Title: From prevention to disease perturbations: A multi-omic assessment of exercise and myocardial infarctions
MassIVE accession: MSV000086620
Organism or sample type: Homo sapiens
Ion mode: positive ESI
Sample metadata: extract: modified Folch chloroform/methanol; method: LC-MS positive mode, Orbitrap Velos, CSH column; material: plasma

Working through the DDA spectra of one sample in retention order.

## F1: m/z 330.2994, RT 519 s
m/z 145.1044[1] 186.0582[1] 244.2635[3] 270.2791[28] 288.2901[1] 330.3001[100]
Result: The ion is C19H40NO3+. (p = 0.99).
Chance of each structure: 0.11 3-oxo-nonadecanoic acid, CCCCCCCCCCCCCCCCC(=O)CC(=O)O as [M+NH4]+; 0.06 3-(3-dodecoxypropylamino)butanoic acid, CCCCCCCCCCCCOCCCNC(C)CC(=O)O as [M+H]+; 0.83 something else

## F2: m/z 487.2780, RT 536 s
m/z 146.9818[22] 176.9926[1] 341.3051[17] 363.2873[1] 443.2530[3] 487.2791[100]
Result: Likely formula C23H45O7P ([M+Na]+, ion C23H45NaO7P+). (p = 0.90).
Chance of each structure for C23H45O7P [M+Na]+: 0.19 CCCCCCCCCCCCCCCCCC(=O)OCC(O)COP1(=O)OCCO1 (in silico); 0.81 something else

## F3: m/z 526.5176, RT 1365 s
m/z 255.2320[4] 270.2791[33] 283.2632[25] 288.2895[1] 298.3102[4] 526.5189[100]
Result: The ion is C33H68NO3+. (p = 0.99)

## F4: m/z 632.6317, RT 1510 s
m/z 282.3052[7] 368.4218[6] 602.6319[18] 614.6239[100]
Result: The ion is C42H82NO2+. (p = 0.95)

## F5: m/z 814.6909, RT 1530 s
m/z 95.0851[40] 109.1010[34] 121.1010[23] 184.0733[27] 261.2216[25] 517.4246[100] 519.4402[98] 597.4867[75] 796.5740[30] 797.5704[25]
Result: triacylglycerol; TG 48:5; C51H88O6; [M+NH4]+.

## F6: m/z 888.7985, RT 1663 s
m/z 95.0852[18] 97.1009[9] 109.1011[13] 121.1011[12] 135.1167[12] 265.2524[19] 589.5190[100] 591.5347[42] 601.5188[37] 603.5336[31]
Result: triacylglycerol; TG 53:3; C56H102O6; [M+NH4]+. Sum composition; the individual chains are not resolved.

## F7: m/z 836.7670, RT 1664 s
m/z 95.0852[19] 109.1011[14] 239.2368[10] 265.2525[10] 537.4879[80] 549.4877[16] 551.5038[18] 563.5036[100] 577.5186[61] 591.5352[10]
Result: Level 3: TG 49:1 | C52H98O6 | [M+NH4]+. Sum composition; the individual chains are not resolved.

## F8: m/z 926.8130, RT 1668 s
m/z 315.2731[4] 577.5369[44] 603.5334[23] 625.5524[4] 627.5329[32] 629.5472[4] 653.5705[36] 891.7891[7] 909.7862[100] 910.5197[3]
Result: triacylglycerol; TG 56:5; C59H104O6; [M+NH4]+.

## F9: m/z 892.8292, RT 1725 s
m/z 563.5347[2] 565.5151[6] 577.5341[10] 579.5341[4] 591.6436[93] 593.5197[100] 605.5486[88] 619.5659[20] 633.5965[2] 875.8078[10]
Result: Lipid: TG 53:1 (C56H106O6, [M+NH4]+).

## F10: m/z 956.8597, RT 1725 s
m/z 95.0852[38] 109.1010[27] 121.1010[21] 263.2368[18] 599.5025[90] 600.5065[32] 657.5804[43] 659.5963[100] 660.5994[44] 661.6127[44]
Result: triacylglycerol; TG 58:4; C61H110O6; [M+NH4]+.

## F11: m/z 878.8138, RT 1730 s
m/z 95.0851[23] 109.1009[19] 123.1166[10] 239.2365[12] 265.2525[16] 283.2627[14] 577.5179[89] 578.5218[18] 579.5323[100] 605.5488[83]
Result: [M+NH4]+ of TG 52:1, C55H104O6 (rule-based lipid annotation).

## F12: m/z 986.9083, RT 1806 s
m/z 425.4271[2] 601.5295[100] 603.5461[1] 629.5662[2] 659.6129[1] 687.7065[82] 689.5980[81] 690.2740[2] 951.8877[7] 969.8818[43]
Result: The ion is C63H120NO6+. (p = 0.92)

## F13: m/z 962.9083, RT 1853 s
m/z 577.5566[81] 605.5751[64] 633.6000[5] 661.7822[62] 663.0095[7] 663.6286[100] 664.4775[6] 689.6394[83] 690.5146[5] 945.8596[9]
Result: The ion is C61H120NO6+. (p = 1.00)

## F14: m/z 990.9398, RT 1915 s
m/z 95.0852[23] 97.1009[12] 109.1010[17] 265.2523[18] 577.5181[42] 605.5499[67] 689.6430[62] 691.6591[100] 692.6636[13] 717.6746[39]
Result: Level 3: TG 60:1 | C63H120O6 | [M+NH4]+.
